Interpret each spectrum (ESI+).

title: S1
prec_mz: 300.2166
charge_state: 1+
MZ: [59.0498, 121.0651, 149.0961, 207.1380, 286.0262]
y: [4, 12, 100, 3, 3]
annotation: ["C3H7O+", "C8H9O+", "C10H13O+", null, null]
Result: Ion formula C16H30NO4+; adduct and structure open. Estimated probability 1.00. RT = 609 s

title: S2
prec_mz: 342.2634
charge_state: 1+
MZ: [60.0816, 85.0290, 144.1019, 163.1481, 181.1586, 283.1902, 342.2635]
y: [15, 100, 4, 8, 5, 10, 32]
annotation: ["C3H10N+", "C4H5O2+", null, "C12H19+", "C12H21O+", null, "precursor"]
Result: Lipid: CAR 12:1 (C19H35NO4, [M+H]+). RT = 610 s

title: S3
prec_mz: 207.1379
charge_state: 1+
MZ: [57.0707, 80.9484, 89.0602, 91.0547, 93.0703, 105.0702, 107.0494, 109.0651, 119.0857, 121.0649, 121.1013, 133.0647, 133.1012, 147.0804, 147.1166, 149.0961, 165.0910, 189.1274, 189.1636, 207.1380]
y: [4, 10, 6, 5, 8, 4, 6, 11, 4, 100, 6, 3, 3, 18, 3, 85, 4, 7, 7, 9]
annotation: [null, null, null, "C7H7+", "C7H9+", null, "C7H7O+", "C7H9O+", "C9H11+", "C8H9O+", "C9H13+", null, null, "C10H11O+", null, "C10H13O+", "C10H13O2+", "C13H17O+", null, "precursor"]
Result: Ion formula C13H19O2+; adduct and structure open. Estimated probability 0.99. RT = 610 s

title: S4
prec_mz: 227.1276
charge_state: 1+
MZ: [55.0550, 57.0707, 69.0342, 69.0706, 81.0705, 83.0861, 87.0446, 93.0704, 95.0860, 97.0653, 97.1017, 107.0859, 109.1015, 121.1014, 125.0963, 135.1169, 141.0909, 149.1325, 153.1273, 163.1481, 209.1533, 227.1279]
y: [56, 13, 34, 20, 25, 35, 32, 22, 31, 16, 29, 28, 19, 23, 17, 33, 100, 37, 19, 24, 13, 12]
annotation: ["C4H7+", "C4H9+", "C4H5O+", "C5H9+", "C6H9+", "C6H11+", "C4H7O2+", "C7H9+", "C7H11+", "C6H9O+", "C7H13+", "C8H11+", "C8H13+", "C9H13+", "C8H13O+", "C10H15+", "C8H13O2+", "C11H17+", "C10H17O+", null, null, "precursor"]
Result: Ion formula C12H19O4+; adduct and structure open. May be an in-source fragment. Estimated probability 0.99. RT = 613 s

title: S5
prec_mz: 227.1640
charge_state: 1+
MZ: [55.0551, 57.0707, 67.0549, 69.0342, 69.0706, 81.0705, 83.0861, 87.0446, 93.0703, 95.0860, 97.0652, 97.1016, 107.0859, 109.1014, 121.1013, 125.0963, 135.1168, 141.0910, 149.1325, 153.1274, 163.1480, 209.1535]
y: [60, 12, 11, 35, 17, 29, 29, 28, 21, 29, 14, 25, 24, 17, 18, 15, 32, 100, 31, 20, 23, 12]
annotation: ["C4H7+", "C4H9+", "C5H7+", "C4H5O+", "C5H9+", "C6H9+", "C6H11+", "C4H7O2+", "C7H9+", "C7H11+", "C6H9O+", "C7H13+", "C8H11+", "C8H13+", "C9H13+", "C8H13O+", "C10H15+", "C8H13O2+", "C11H17+", "C10H17O+", "C12H19+", "C13H21O2+"]
Result: Ion formula C13H23O3+; adduct and structure open. Estimated probability 1.00. RT = 613 s

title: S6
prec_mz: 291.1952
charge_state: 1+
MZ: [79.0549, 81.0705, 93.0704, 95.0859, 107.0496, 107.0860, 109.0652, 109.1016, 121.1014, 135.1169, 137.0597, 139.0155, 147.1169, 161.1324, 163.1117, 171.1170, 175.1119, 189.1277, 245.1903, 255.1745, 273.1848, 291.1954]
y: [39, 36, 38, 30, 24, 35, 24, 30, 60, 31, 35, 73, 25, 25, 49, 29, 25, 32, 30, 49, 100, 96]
annotation: ["C6H7+", "C6H9+", "C7H9+", "C7H11+", "C7H7O+", "C8H11+", "C7H9O+", "C8H13+", "C9H13+", "C10H15+", "C8H9O2+", null, "C11H15+", "C12H17+", "C11H15O+", "C13H15+", "C12H15O+", "C13H17O+", "C17H25O+", "C18H23O+", "C18H25O2+", "precursor"]
Result: Ion formula C18H27O3+; adduct and structure open. Estimated probability 1.00. RT = 613 s

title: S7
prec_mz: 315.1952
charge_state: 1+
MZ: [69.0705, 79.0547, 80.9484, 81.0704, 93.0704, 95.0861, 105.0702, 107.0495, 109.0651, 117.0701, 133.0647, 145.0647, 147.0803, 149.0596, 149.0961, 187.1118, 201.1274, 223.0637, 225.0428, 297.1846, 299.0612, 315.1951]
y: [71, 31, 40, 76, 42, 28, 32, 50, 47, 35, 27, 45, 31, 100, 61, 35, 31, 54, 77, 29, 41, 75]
annotation: ["C5H9+", "C6H7+", null, "C6H9+", "C7H9+", "C7H11+", "C8H9+", "C7H7O+", "C7H9O+", "C9H9+", "C9H9O+", "C10H9O+", "C10H11O+", "C9H9O2+", "C10H13O+", "C13H15O+", "C14H17O+", null, null, null, null, "precursor"]
Result: Ion formula C20H27O3+; adduct and structure open. Estimated probability 1.00. RT = 616 s

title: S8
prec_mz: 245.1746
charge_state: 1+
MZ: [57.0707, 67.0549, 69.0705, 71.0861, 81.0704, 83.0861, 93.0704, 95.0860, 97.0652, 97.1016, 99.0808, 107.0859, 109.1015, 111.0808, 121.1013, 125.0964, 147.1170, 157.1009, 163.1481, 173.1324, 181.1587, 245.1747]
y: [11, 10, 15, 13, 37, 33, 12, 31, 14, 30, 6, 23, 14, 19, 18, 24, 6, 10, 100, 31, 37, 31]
annotation: ["C4H9+", "C5H7+", "C5H9+", "C5H11+", "C6H9+", "C6H11+", "C7H9+", "C7H11+", "C6H9O+", "C7H13+", null, "C8H11+", "C8H13+", "C7H11O+", "C9H13+", "C8H13O+", "C11H15+", null, "C12H19+", "C13H17+", "C12H21O+", "precursor"]
Result: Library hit: Brassylic acid; C13H24O4; [M+H]+; O=C(O)CCCCCCCCCCCC(=O)O. Chain, branch and double-bond positions are not determined. RT = 616 s

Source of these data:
Study organism: Bathymodiolus antarcticus|1684310
Instrument: Q Exactive
Preparation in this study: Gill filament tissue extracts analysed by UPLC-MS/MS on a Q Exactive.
Study design: Spatial metabolomics of deep-sea mussel gill tissue hosting intracellular symbiotic bacteria. The UPLC-MS/MS assay profiles gill filament extracts from several Bathymodiolus and related mussel species, alongside blanks.
Run details: material: gill filament
Project: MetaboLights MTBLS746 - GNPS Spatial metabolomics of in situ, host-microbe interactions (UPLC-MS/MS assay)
Tags: GNPS Metabolomics MetaboLights
